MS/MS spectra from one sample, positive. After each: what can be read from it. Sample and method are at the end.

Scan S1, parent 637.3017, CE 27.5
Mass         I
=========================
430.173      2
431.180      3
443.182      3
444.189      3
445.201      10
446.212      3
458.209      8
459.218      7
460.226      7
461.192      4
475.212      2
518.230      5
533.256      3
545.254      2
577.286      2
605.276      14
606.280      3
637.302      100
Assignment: Ion C37H41N4O6+, likely [M+H]+ of C37H40N4O6; structure open. Class: Tetrapyrroles and derivatives. Confidence 0.92.
Candidates for C37H40N4O6 [M+H]+, with the chance of each: C=CC1=C(C)C2=CC3=NC(=C(CC(=O)OC)C4=NC(=CC5=NC(=CC1=N2)C(C)=C5CC)C(C)=C4C(=O)OC)C(CCC(=O)OC)C3C (0.17) | C=Cc1c2[nH]c(c1C)C=C1NC(=C3c4[nH]c(c(C)c4C(=O)C3C(=O)OC)C=c3[nH]c(c(C=O)c3CC)=C2)C(CCC(=O)OCC)C1C (0.09) | none of these (0.74)

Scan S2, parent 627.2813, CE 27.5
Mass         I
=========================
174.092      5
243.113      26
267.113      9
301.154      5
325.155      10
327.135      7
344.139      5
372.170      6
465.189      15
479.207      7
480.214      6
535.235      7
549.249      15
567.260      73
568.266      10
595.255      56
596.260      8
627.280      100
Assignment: Ion C35H39N4O7+, likely [M+H]+ of C35H38N4O7; structure open. Class: Tetrapyrroles and derivatives. Confidence 0.98.
Candidates for C35H38N4O7 [M+H]+, with the chance of each: C=CC1=C(C)C(=CC2=NC(=C3c4[nH]c(Cc5[nH]c(C=O)c(C)c5CC)c(C)c4C(=O)C3C(=O)OC)C(CCC(=O)O)C2C)NC1=O (0.11) | none of these (0.89)

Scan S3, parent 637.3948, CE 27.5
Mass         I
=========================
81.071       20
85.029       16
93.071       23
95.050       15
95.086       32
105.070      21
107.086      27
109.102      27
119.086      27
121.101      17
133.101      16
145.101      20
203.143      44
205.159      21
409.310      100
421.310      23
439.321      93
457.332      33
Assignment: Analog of 3-O-beta-D-Glucopyranosylplatycodigenin (CC1(C)CCC2(C(=O)O)C(O)CC3(C)C(=CCC4C5(C)CC(O)C(OC6OC(CO)C(O)C(O)C6O)C(CO)(CO)C5CCC43C)C2C1); mass difference -46.0055, -CH2O2. (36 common, 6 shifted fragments) Likely C35H56O10, observed as [M+H]+.

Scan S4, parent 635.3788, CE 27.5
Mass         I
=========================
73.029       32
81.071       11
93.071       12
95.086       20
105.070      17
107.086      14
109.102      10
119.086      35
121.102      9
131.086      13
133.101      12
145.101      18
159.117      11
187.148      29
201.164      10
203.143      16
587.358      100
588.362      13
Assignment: Peaks explained: 587.358 C34H51O8+, 187.148 C14H19+, 119.086 C9H11+, 73.029 C3H5O2+. Ion C35H55O10+, likely [M+H]+ of C35H54O10; structure open. Confidence 0.96.

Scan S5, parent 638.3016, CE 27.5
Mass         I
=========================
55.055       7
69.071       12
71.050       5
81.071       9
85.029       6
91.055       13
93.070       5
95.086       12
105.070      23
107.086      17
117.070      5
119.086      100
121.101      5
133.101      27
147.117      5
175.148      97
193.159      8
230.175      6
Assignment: Ion C28H48NO15+, likely [M+NH4]+ of C28H44O15; structure open. Confidence 0.97.

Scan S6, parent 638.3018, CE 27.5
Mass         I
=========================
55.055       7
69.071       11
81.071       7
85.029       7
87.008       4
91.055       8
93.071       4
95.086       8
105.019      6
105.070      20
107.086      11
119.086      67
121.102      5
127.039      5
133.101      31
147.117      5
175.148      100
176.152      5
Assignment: Ion C28H48NO15+, likely [M+NH4]+ of C28H44O15; structure open. Confidence 0.98.

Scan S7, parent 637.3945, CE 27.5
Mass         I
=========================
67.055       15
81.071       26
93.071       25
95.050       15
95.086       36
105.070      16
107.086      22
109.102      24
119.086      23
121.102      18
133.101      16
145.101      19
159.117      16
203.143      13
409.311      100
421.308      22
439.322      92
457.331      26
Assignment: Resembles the [M+H]+ spectrum of 3-O-beta-D-Glucopyranosylplatycodigenin (CC1(C)CCC2(C(=O)O)C(O)CC3(C)C(=CCC4C5(C)CC(O)C(OC6OC(CO)C(O)C(O)C6O)C(CO)(CO)C5CCC43C)C2C1, m/z 683.4001); the precursor differs by -CH2O2. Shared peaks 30, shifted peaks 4. Likely C35H56O10, observed as [M+H]+. Treat the relationship as a lead only.

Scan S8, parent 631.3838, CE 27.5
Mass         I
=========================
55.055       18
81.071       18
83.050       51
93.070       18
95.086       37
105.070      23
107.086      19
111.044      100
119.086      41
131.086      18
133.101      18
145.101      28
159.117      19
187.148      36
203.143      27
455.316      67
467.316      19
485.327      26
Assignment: Ion formula C36H55O9+; adduct and structure open. Confidence 0.95.

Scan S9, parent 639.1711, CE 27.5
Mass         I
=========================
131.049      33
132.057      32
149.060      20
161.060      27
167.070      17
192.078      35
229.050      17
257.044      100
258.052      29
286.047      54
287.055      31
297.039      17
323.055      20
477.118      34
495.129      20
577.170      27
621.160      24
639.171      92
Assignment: Ion C32H31O14+, likely [M+H]+ of C32H30O14; structure open. Confidence 0.97.
Candidates for C32H30O14 [M+H]+, with the chance of each: COc1cc(C2Oc3cc(-c4cc(=O)c5c(O)cc(O)cc5o4)ccc3OC2COC(=O)CC(C)(O)CC(=O)O)cc(OC)c1O (in silico) (0.07) | COc1cc(C2Oc3ccc(-c4cc(=O)c5c(O)cc(O)cc5o4)cc3OC2COC(=O)CC(C)(O)CC(=O)O)cc(OC)c1O (in silico) (0.03) | none of these (0.90)

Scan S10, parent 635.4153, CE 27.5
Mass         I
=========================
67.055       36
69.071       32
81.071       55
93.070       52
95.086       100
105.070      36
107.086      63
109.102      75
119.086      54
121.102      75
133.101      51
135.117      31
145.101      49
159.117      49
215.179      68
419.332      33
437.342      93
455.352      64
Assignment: Ion formula C36H59O9+; adduct and structure open. Confidence 1.00.

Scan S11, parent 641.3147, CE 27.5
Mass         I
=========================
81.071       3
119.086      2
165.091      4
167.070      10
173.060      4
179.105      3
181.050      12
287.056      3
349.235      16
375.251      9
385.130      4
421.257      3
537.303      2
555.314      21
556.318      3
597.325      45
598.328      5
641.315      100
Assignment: Ion C30H50NaO13+, likely [M+Na]+ of C30H50O13; structure open. Confidence 0.95.

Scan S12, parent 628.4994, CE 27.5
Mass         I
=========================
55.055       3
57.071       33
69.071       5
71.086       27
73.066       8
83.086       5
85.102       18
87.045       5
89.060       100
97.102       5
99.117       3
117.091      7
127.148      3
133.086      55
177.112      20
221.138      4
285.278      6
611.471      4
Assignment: Ion C32H70NO10+, likely [M+NH4]+ of C32H66O10; structure open. Class: Organooxygen compounds. Confidence 0.99.
Candidates for C32H66O10 [M+NH4]+, with the chance of each: CCCCCCCCCCCCCCOCCOCCOCCOCCOCCOCCOCCOCCOCCO (0.50) | none of these (0.50)

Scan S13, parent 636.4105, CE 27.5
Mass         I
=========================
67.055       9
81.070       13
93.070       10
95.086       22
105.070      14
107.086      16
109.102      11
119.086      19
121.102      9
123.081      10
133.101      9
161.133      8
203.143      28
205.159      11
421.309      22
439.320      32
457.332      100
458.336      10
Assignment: Ion C35H58NO9+, likely [M+NH4]+ of C35H54O9; structure open. Confidence 0.96.

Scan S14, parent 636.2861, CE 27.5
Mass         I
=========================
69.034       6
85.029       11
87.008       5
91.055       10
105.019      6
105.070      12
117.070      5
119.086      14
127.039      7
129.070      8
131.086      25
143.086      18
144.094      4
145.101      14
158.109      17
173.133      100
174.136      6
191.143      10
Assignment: Fragments: 173.133 C13H17+, 145.101 C11H13+, 143.086 C11H11+, 131.086 C10H11+, 119.086 C9H11+, 105.070 C8H9+. Ion C28H46NO15+, likely [M+NH4]+ of C28H42O15; structure open. Confidence 0.98.

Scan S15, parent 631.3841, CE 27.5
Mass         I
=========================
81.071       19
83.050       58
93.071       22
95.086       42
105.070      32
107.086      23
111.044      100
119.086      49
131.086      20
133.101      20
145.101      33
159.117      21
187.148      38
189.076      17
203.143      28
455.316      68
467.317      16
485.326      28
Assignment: Peaks explained: 455.316 C29H43O4+, 111.044 C6H7O2+. Ion formula C36H55O9+; adduct and structure open. Confidence 0.95.

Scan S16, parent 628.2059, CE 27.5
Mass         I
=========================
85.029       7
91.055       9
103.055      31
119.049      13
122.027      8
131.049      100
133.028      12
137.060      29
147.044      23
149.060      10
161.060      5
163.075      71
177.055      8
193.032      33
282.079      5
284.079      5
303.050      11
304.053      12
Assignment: Fragments: 193.032 C10H9O2S+, 163.075 C10H11O2+, 131.049 C9H7O+, 103.055 C8H7+. Ion formula C28H38NO13S+; adduct and structure open. Confidence 0.97.

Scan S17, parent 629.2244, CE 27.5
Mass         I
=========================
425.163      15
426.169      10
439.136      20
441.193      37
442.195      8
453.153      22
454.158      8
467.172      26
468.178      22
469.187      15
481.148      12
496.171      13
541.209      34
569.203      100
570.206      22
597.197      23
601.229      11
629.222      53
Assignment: Not annotated.

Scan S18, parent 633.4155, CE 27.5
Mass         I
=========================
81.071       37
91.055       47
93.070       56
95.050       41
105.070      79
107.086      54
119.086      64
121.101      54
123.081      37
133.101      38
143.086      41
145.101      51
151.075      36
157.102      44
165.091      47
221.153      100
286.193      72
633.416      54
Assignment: Tentative composition C40H57O6+. Confidence 0.64.

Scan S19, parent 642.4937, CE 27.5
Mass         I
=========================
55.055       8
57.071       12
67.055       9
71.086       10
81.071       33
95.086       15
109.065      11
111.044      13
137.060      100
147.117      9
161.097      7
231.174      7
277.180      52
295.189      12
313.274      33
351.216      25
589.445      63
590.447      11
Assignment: Ion C36H68NO8+, likely [M+NH4]+ of C36H64O8; structure open. Confidence 0.91.

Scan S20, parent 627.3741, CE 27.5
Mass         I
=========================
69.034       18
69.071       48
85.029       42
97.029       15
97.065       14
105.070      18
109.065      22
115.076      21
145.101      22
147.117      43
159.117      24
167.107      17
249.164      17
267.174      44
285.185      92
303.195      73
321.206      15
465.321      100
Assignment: Ion C33H55O11+, likely [M+H]+ of C33H54O11; structure open. Class: Steroids and steroid derivatives. Confidence 0.90.

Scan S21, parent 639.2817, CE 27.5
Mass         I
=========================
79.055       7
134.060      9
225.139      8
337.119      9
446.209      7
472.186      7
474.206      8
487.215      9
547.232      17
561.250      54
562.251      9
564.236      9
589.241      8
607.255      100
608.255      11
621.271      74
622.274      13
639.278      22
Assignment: Ion C36H39N4O7+, likely [M+H]+ of C36H38N4O7; structure open. Class: Tetrapyrroles and derivatives. Confidence 0.99.

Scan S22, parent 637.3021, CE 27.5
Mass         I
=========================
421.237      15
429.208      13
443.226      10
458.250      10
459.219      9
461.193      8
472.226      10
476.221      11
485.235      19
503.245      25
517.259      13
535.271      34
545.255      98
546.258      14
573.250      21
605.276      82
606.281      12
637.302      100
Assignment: Ion C37H41N4O6+, likely [M+H]+ of C37H40N4O6; structure open. Class: Tetrapyrroles and derivatives. Confidence 0.97.
Candidates for C37H40N4O6 [M+H]+, with the chance of each: C=Cc1c(C)c2cc3[nH]c(cc4nc(c(CC(=O)OC)c5nc(cc1[nH]2)C(C)=C5C(=O)OC)C(CCC(=O)OC)C4C)c(C)c3C=C (0.23) | none of these (0.77)

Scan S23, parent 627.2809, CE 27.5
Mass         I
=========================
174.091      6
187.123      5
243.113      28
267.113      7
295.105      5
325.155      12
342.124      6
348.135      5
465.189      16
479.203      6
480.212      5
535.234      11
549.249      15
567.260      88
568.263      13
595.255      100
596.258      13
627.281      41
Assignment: Ion C35H39N4O7+, likely [M+H]+ of C35H38N4O7; structure open. Class: Tetrapyrroles and derivatives. Confidence 0.98.
Candidates for C35H38N4O7 [M+H]+, with the chance of each: C=CC1=C(C)C(=CC2=NC(=C3c4[nH]c(Cc5[nH]c(C=O)c(C)c5CC)c(C)c4C(=O)C3C(=O)OC)C(CCC(=O)O)C2C)NC1=O (0.11) | none of these (0.89)

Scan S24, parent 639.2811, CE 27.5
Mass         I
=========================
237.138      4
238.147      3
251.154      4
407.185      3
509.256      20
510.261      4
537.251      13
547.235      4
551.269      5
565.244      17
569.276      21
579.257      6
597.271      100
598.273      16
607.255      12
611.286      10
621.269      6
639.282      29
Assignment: Ion formula C36H39N4O7+; adduct and structure open. Class: Tetrapyrroles and derivatives. Confidence 0.94.

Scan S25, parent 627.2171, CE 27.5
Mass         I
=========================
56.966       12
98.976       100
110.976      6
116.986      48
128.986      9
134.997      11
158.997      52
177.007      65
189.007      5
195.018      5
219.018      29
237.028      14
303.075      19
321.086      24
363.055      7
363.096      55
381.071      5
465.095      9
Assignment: No annotation.

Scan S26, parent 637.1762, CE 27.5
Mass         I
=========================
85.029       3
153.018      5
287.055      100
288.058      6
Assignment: Ion formula C29H33O16+; adduct and structure open. Class: Flavonoids. Confidence 0.99.

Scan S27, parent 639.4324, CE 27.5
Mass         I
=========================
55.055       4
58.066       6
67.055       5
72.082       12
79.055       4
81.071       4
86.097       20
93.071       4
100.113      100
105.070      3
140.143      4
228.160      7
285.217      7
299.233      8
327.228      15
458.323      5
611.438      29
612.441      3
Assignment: Fragment formulas: 611.438 C32H59N4O7+, 327.228 C17H31N2O4+, 299.233 C16H31N2O3+, 100.113 C6H14N+, 86.097 C5H12N+, 72.082 C4H10N+. Ion C33H59N4O8+, likely [M+H]+ of C33H58N4O8; structure open. Class: Peptidomimetics. Confidence 0.96.
Candidates for C33H58N4O8 [M+H]+, with the chance of each: Sporidesmolide-I, CC(C)CC1N=C(O)C(C(C)C)N=C(O)C(C(C)C)OC(=O)C(CC(C)C)N(C)C(=O)C(C(C)C)N=C(O)C(C(C)C)OC1=O (0.30) | CC(C)CC1NC(=O)C(C(C)C)NC(=O)CC(C)COC(=O)C(CC(C)C)N(C)C(=O)C(C(C)C)NC(=O)C(C(C)C)OC1=O (0.15) | none of these (0.55)

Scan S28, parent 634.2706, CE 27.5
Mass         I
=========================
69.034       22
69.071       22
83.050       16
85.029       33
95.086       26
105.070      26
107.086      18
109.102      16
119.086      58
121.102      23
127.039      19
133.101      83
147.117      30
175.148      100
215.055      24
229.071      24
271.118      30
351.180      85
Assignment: Ion C28H44NO15+, likely [M+NH4]+ of C28H40O15; structure open. Confidence 0.74.

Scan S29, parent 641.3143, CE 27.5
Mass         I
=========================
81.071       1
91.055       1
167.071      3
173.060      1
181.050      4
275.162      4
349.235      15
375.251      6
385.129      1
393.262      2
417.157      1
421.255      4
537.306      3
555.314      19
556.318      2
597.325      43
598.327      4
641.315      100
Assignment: Fragment formulas: 597.325 C29H50NaO11+, 555.314 C27H48NaO10+, 375.251 C21H36NaO4+, 275.162 C15H24NaO3+. Ion C30H50NaO13+, likely [M+Na]+ of C30H50O13; structure open. Confidence 0.96.

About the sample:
Species named by the depositors: Platycodon grandiflorus
Acquired on: Q Exactive
Study: Reference metabolome of Platycodon grandiflorus, several tissues, redundant spectra removed
